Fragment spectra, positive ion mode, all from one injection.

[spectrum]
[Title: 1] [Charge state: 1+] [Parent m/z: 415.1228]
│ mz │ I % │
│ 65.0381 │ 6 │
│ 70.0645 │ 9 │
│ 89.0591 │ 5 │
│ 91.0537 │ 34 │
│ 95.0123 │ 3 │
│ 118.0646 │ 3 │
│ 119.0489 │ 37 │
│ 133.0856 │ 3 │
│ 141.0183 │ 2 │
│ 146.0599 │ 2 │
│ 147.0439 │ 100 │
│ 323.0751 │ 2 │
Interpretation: Likely formula C18H22O11 ([M+H]+, ion C18H23O11+).
Possible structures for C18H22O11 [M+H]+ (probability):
- O=C(C=Cc1ccc(OC2OC(C(=O)O)C(O)C(O)C2O)cc1)OCC(O)CO (in silico): 13%
- not listed: 87%
Assigned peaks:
- 65.0381 C5H5+
- 89.0591 C4H9O2+
- 91.0537 C7H7+
- 119.0489 C8H7O+
- 147.0439 C9H7O2+

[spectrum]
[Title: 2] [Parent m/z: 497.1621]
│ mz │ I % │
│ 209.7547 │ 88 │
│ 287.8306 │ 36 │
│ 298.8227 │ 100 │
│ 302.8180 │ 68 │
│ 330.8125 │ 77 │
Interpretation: No annotation.

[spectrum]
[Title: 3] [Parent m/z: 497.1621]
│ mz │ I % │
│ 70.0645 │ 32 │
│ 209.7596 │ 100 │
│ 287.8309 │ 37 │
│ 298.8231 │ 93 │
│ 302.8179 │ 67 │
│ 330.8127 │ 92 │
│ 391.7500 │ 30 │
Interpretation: No confident match or formula.

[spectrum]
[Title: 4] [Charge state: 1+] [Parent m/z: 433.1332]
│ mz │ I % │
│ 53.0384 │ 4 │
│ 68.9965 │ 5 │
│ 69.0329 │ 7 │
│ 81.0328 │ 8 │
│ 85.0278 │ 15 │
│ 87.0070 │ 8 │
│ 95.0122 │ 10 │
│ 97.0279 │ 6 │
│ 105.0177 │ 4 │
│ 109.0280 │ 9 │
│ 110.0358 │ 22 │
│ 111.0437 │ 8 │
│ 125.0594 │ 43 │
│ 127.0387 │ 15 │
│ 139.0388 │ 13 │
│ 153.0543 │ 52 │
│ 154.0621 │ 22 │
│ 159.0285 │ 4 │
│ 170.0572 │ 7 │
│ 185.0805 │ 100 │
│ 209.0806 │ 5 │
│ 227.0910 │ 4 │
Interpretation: Likely formula C18H24O12 ([M+H]+, ion C18H25O12+).
Assigned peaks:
- 68.9965 C3HO2+
- 69.0329 C4H5O+
- 81.0328 C5H5O+
- 85.0278 C4H5O2+
- 87.0070 C3H3O3+
- 95.0122 C5H3O2+
- 97.0279 C5H5O2+
- 105.0177 C3H5O4+
- 109.0280 C6H5O2+
- 110.0358 C6H6O2+•
- 111.0437 C6H7O2+
- 125.0594 C7H9O2+
- 127.0387 C6H7O3+
- 139.0388 C7H7O3+
- 153.0543 C8H9O3+
- 154.0621 C8H10O3+•
- 185.0805 C9H13O4+
- 209.0806 C11H13O4+

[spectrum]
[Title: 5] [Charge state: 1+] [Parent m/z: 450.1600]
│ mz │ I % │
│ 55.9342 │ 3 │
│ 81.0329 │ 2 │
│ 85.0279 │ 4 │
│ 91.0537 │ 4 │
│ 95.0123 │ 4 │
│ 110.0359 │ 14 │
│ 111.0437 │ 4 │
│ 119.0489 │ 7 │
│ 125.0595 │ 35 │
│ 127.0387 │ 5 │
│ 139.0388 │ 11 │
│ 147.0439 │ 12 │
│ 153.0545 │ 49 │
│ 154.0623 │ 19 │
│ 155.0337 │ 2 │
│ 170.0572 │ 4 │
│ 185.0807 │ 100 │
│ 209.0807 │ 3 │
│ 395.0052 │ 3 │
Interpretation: The ion is C18H28NO12+. Another ion of the same compound would help confirm this.
Assigned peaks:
- 85.0279 C4H5O2+
- 91.0537 C7H7+
- 95.0123 C5H3O2+
- 110.0359 C6H6O2+•
- 119.0489 C8H7O+
- 125.0595 C7H9O2+
- 127.0387 C6H7O3+
- 139.0388 C7H7O3+
- 147.0439 C9H7O2+
- 153.0545 C8H9O3+
- 154.0623 C8H10O3+•
- 185.0807 C9H13O4+

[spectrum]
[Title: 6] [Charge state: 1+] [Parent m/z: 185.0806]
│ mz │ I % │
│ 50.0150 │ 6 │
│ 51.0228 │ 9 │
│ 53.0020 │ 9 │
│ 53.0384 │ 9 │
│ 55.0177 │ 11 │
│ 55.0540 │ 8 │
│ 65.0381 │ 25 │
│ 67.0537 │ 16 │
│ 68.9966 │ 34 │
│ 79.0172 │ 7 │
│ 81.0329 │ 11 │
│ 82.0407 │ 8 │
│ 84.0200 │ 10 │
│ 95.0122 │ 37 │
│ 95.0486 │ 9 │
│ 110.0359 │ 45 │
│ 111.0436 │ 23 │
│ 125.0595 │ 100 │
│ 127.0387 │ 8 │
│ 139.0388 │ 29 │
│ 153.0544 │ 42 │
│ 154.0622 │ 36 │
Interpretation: The ion is C9H13O4+. Likely class: Phenols.
Assigned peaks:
- 51.0228 C4H3+
- 53.0020 C3HO+
- 53.0384 C4H5+
- 55.0177 C3H3O+
- 55.0540 C4H7+
- 65.0381 C5H5+
- 67.0537 C5H7+
- 68.9966 C3HO2+
- 79.0172 C5H3O+
- 81.0329 C5H5O+
- 95.0122 C5H3O2+ (C4H10O2 lost)
- 95.0486 C6H7O+ (C3H6O3 lost)
- 110.0359 C6H6O2+•
- 111.0436 C6H7O2+ (C3H6O2 lost)
- 125.0595 C7H9O2+ (C2H4O2 lost)
- 127.0387 C6H7O3+ (C3H6O lost)
- 139.0388 C7H7O3+ (C2H6O lost)
- 153.0544 C8H9O3+ (CH4O lost)
- 154.0622 C8H10O3+•

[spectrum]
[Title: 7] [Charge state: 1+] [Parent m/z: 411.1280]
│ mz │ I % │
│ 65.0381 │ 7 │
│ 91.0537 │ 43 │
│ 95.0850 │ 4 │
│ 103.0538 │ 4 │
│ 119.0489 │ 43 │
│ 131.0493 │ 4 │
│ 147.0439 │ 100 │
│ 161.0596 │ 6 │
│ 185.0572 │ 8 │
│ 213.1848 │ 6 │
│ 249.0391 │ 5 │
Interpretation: The ion is C19H23O10+. Likely class: Cinnamic acids and derivatives.
Assigned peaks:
- 65.0381 C5H5+
- 91.0537 C7H7+
- 119.0489 C8H7O+
- 131.0493 C9H7O+
- 147.0439 C9H7O2+
- 161.0596 C10H9O2+
- 249.0391 C12H9O6+

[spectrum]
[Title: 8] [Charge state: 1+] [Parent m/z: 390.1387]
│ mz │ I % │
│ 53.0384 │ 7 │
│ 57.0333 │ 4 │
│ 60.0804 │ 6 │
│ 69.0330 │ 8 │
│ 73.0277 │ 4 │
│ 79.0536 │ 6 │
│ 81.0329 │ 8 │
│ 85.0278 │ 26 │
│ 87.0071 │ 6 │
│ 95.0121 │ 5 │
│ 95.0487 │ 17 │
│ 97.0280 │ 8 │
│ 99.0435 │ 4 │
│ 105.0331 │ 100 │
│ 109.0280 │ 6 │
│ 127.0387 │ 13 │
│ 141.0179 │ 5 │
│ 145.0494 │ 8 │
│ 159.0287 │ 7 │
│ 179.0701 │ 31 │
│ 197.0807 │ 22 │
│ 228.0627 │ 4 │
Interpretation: The ion is C16H24NO10+. Likely class: Organooxygen compounds.
Assigned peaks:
- 53.0384 C4H5+
- 69.0330 C4H5O+
- 79.0536 C6H7+
- 81.0329 C5H5O+
- 85.0278 C4H5O2+
- 87.0071 C3H3O3+
- 95.0121 C5H3O2+
- 95.0487 C6H7O+
- 97.0280 C5H5O2+
- 99.0435 C5H7O2+
- 105.0331 C7H5O+
- 109.0280 C6H5O2+
- 127.0387 C6H7O3+
- 141.0179 C6H5O4+
- 145.0494 C6H9O4+
- 159.0287 C6H7O5+
- 179.0701 C10H11O3+
- 197.0807 C10H13O4+

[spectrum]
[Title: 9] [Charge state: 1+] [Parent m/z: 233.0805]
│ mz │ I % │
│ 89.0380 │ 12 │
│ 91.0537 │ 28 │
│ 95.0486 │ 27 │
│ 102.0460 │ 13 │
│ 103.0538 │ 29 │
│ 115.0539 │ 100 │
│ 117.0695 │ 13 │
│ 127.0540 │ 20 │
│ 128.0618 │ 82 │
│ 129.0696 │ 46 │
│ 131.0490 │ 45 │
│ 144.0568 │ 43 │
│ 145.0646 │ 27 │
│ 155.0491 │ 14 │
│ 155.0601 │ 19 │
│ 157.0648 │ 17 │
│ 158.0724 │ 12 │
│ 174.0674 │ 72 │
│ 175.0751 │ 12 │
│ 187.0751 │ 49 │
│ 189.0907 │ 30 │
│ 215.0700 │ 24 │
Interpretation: The ion is C13H13O4+.
Assigned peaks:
- 89.0380 C7H5+
- 91.0537 C7H7+
- 95.0486 C6H7O+
- 102.0460 C8H6+•
- 103.0538 C8H7+
- 115.0539 C9H7+
- 117.0695 C9H9+
- 127.0540 C10H7+
- 128.0618 C10H8+•
- 129.0696 C10H9+
- 131.0490 C9H7O+
- 144.0568 C10H8O+•
- 145.0646 C10H9O+ (C3H4O3 lost)
- 155.0491 C11H7O+ (C2H6O3 lost)
- 157.0648 C11H9O+ (C2H4O3 lost)
- 158.0724 C11H10O+•
- 174.0674 C11H10O2+•
- 175.0751 C11H11O2+ (C2H2O2 lost)
- 187.0751 C12H11O2+ (CH2O2 lost)
- 189.0907 C12H13O2+ (CO2 lost)
- 215.0700 C13H11O3+ (H2O lost)

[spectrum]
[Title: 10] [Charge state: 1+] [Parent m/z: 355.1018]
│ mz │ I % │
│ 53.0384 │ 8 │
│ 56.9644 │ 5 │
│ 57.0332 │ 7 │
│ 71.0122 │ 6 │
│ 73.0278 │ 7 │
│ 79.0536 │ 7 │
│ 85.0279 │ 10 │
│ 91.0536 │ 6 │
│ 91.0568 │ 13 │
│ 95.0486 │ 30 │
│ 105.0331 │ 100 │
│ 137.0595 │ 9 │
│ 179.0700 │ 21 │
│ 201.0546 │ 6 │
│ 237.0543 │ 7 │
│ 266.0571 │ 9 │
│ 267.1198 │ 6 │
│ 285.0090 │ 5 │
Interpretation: The ion is C16H19O9+.
Possible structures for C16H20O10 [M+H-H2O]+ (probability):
- O=C(OCC(O)COC1OC(C(=O)O)C(O)C(O)C1O)c1ccccc1: 12%
- not listed: 88%
Assigned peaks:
- 53.0384 C4H5+
- 57.0332 C3H5O+
- 71.0122 C3H3O2+
- 73.0278 C3H5O2+
- 79.0536 C6H7+
- 85.0279 C4H5O2+
- 91.0536 C7H7+
- 95.0486 C6H7O+
- 105.0331 C7H5O+
- 137.0595 C8H9O2+
- 179.0700 C10H11O3+
- 201.0546 C12H9O3+
- 237.0543 C15H9O3+

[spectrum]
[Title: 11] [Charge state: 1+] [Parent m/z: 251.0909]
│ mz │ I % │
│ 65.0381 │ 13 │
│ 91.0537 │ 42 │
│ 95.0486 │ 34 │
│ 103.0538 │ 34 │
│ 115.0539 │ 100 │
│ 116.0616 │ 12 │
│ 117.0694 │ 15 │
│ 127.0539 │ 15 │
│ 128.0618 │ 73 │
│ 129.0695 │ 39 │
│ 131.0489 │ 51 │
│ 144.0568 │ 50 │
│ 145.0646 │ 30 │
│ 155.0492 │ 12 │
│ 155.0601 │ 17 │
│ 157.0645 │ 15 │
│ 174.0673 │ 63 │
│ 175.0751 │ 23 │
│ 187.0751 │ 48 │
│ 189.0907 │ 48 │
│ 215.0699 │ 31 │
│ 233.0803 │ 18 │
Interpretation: The ion is C13H15O5+. Another ion of the same compound would help confirm this.
Assigned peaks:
- 65.0381 C5H5+
- 91.0537 C7H7+
- 95.0486 C6H7O+
- 103.0538 C8H7+
- 115.0539 C9H7+
- 116.0616 C9H8+•
- 117.0694 C9H9+
- 127.0539 C10H7+
- 128.0618 C10H8+•
- 129.0695 C10H9+
- 131.0489 C9H7O+
- 144.0568 C10H8O+•
- 145.0646 C10H9O+
- 155.0492 C11H7O+ (C2H8O4 lost)
- 157.0645 C11H9O+ (C2H6O4 lost)
- 174.0673 C11H10O2+•
- 175.0751 C11H11O2+ (C2H4O3 lost)
- 187.0751 C12H11O2+ (CH2O2 + H2O lost)
- 189.0907 C12H13O2+ (CH2O3 lost)
- 215.0699 C13H11O3+ (2 H2O lost)
- 233.0803 C13H13O4+ (H2O lost)

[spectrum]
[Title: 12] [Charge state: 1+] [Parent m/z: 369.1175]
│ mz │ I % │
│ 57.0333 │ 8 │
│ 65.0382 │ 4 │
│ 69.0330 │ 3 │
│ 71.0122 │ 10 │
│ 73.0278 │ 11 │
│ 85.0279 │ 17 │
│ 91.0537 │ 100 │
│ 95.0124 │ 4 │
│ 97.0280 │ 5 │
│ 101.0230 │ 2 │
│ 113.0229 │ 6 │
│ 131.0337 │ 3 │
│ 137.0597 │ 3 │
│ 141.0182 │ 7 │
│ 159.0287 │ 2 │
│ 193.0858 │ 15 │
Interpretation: The ion is C17H21O9+. Likely class: Organooxygen compounds.
Assigned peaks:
- 57.0333 C3H5O+
- 71.0122 C3H3O2+
- 73.0278 C3H5O2+
- 85.0279 C4H5O2+
- 91.0537 C7H7+
- 95.0124 C5H3O2+
- 97.0280 C5H5O2+
- 113.0229 C5H5O3+
- 141.0182 C6H5O4+
- 193.0858 C11H13O3+

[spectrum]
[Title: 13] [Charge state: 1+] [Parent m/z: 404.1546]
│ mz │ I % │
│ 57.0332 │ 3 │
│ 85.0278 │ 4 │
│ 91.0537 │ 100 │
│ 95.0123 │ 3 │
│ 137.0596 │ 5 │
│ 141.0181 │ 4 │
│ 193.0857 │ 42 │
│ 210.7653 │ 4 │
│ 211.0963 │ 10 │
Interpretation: Likely formula C17H22O10 ([M+NH4]+, ion C17H26NO10+). Likely class: Organooxygen compounds.
Possible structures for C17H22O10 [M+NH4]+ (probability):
- O=C(Cc1ccccc1)OCC(CO)OC1OC(C(=O)O)C(O)C(O)C1O (in silico): 7%
- O=C(Cc1ccccc1)OCC(O)COC1OC(C(=O)O)C(O)C(O)C1O (in silico): 4%
- not listed: 89%
Assigned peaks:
- 91.0537 C7H7+
- 137.0596 C8H9O2+
- 141.0181 C6H5O4+
- 193.0857 C11H13O3+
- 211.0963 C11H15O4+

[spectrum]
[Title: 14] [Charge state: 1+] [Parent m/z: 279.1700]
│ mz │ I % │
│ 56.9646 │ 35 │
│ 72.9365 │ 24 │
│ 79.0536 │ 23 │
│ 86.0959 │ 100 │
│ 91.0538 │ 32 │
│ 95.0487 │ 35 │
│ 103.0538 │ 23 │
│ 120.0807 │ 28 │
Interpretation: The ion is C15H23N2O3+. Likely class: Carboxylic acids and derivatives.
Possible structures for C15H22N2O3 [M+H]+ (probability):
- H-Leu-Phe-OH, CC(C)CC(N)C(=O)NC(Cc1ccccc1)C(=O)O: 27%
- H-Ile-Phe, CCC(C)C(N)C(=O)NC(Cc1ccccc1)C(=O)O: 4%
- not listed: 69%
Assigned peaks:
- 79.0536 C6H7+
- 86.0959 C5H12N+
- 91.0538 C7H7+
- 95.0487 C6H7O+
- 103.0538 C8H7+
- 120.0807 C8H10N+

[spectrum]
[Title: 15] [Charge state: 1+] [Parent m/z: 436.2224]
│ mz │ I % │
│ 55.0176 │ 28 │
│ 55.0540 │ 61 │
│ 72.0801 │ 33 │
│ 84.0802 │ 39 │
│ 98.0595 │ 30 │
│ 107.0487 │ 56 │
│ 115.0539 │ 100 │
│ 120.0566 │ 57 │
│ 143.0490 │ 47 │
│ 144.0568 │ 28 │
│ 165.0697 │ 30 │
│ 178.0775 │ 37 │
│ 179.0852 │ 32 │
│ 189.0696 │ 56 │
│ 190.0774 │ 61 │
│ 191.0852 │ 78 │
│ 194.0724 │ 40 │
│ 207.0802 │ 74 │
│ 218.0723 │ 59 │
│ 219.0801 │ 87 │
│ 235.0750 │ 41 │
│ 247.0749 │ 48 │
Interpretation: Likely formula C25H29N3O4 ([M+H]+, ion C25H30N3O4+).
Assigned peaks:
- 55.0176 C3H3O+
- 55.0540 C4H7+
- 72.0801 C4H10N+
- 84.0802 C5H10N+
- 98.0595 C5H8NO+
- 107.0487 C7H7O+
- 115.0539 C9H7+
- 120.0566 C8H8O+•
- 143.0490 C10H7O+
- 144.0568 C10H8O+•
- 165.0697 C13H9+
- 178.0775 C14H10+•
- 179.0852 C14H11+
- 189.0696 C15H9+
- 190.0774 C15H10+•
- 191.0852 C15H11+
- 194.0724 C14H10O+•
- 207.0802 C15H11O+
- 218.0723 C16H10O+•
- 219.0801 C16H11O+
- 235.0750 C16H11O2+
- 247.0749 C17H11O2+

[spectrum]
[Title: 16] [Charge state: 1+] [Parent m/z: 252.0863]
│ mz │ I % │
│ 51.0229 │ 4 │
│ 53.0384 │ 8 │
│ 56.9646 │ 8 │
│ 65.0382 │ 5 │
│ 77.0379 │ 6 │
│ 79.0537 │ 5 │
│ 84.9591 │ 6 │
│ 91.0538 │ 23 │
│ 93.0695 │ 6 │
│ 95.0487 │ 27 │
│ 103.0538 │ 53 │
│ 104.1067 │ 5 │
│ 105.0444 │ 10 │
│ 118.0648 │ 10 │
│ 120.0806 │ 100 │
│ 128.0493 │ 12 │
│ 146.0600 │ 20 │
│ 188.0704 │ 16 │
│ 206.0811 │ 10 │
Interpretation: Likely formula C12H13NO5 ([M+H]+, ion C12H14NO5+).
Possible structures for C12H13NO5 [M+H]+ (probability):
- n-carboxyacetyl-d-phenylalanine, O=C(O)CC(=O)NC(Cc1ccccc1)C(=O)O: 46%
- not listed: 54%
Assigned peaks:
- 53.0384 C4H5+
- 65.0382 C5H5+
- 77.0379 C6H5+
- 79.0537 C6H7+
- 91.0538 C7H7+
- 93.0695 C7H9+
- 95.0487 C6H7O+
- 103.0538 C8H7+
- 118.0648 C8H8N+
- 120.0806 C8H10N+
- 128.0493 C9H6N+
- 146.0600 C9H8NO+
- 188.0704 C11H10NO2+ (CH2O2 + H2O lost)
- 206.0811 C11H12NO3+ (CH2O2 lost)

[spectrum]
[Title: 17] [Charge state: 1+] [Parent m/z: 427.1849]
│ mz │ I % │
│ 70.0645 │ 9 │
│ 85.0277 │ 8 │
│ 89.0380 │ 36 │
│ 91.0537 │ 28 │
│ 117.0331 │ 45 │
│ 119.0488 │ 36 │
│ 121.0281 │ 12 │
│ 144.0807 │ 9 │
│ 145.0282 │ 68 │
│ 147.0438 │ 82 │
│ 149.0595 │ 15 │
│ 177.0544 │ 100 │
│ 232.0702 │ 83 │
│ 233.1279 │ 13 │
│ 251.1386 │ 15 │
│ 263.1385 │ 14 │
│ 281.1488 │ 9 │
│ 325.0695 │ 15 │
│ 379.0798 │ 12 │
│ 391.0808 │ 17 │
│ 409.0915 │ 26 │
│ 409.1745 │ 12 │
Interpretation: Likely formula C23H26N2O6 ([M+H]+, ion C23H27N2O6+). Likely class: Cinnamic acids and derivatives.
Assigned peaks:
- 70.0645 C4H8N+
- 85.0277 C4H5O2+
- 89.0380 C7H5+
- 91.0537 C7H7+
- 117.0331 C8H5O+
- 119.0488 C8H7O+
- 121.0281 C7H5O2+
- 144.0807 C10H10N+
- 145.0282 C9H5O2+
- 147.0438 C9H7O2+
- 149.0595 C9H9O2+
- 177.0544 C10H9O3+
- 233.1279 C13H17N2O2+
- 251.1386 C13H19N2O3+
- 263.1385 C14H19N2O3+
- 281.1488 C14H21N2O4+
- 325.0695 C18H13O6+
- 409.1745 C23H25N2O5+ (H2O lost)

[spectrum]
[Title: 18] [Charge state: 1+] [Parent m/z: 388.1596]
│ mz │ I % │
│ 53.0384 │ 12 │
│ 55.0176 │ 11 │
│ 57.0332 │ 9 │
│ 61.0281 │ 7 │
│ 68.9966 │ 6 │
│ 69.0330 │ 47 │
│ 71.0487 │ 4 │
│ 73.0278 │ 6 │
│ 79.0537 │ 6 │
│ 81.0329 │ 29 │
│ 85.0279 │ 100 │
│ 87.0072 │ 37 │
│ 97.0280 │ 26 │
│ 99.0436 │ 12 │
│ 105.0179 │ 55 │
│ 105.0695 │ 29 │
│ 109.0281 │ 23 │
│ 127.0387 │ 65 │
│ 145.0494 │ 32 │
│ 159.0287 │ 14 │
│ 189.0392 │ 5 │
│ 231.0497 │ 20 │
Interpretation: Likely formula C17H22O9 ([M+NH4]+, ion C17H26NO9+). Likely class: Organooxygen compounds.
Possible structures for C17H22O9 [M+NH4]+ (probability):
- O=C(O)CC(=O)OCC1OC(OCCc2ccccc2)C(O)C(O)C1O (in silico): 15%
- not listed: 85%
Assigned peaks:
- 53.0384 C4H5+
- 55.0176 C3H3O+
- 57.0332 C3H5O+
- 61.0281 C2H5O2+
- 68.9966 C3HO2+
- 69.0330 C4H5O+
- 71.0487 C4H7O+
- 73.0278 C3H5O2+
- 79.0537 C6H7+
- 81.0329 C5H5O+
- 85.0279 C4H5O2+
- 87.0072 C3H3O3+
- 97.0280 C5H5O2+
- 99.0436 C5H7O2+
- 105.0179 C3H5O4+
- 105.0695 C8H9+
- 109.0281 C6H5O2+
- 127.0387 C6H7O3+
- 145.0494 C6H9O4+
- 159.0287 C6H7O5+
- 189.0392 C7H9O6+
- 231.0497 C9H11O7+

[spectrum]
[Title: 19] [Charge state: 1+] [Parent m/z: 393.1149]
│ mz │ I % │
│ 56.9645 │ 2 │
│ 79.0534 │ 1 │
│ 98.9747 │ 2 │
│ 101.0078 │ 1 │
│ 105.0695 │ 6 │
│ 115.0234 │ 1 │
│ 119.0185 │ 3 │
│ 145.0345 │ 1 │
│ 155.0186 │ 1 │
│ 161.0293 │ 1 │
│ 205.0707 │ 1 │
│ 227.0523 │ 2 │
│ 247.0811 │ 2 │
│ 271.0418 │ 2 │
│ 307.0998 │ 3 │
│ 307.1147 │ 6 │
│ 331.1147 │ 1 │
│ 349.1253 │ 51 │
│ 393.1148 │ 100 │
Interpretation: Likely formula C17H22O9 ([M+Na]+, ion C17H22NaO9+).
Possible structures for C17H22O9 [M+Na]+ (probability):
- O=C(O)CC(=O)OCC1OC(OCCc2ccccc2)C(O)C(O)C1O (in silico): 21%
- not listed: 79%
Assigned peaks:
- 105.0695 C8H9+
- 271.0418 C9H12NaO8+
- 307.1147 C14H20NaO6+ (C3H2O3 lost)
- 349.1253 C16H22NaO7+ (CO2 lost)
- 393.1148 C17H22NaO9+ precursor

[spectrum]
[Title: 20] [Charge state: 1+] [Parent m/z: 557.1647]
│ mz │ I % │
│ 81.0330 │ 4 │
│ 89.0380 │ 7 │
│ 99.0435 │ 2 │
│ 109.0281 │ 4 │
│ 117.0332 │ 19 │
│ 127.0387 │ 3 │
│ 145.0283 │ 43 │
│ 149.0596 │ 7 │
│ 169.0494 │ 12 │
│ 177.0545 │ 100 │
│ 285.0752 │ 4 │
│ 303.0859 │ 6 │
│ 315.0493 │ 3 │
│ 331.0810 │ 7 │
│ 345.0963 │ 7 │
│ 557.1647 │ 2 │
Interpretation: The ion is C28H29O12+. Likely class: Cinnamic acids and derivatives.
Assigned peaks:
- 81.0330 C5H5O+
- 89.0380 C7H5+
- 109.0281 C6H5O2+
- 117.0332 C8H5O+
- 145.0283 C9H5O2+
- 149.0596 C9H9O2+
- 169.0494 C8H9O4+
- 177.0545 C10H9O3+
- 303.0859 C16H15O6+
- 331.0810 C17H15O7+
- 345.0963 C18H17O7+
- 557.1647 C28H29O12+ precursor

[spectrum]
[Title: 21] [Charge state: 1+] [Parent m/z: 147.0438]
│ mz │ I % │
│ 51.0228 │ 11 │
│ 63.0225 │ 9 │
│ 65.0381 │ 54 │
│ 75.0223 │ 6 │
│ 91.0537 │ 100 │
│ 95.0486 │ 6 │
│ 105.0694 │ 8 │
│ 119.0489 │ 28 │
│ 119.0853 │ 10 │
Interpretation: The ion is C9H7O2+.
Assigned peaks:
- 51.0228 C4H3+ (C5H4O2 lost)
- 63.0225 C5H3+ (C4H4O2 lost)
- 65.0381 C5H5+ (C4H2O2 lost)
- 91.0537 C7H7+ (C2O2 lost)
- 119.0489 C8H7O+ (CO lost)
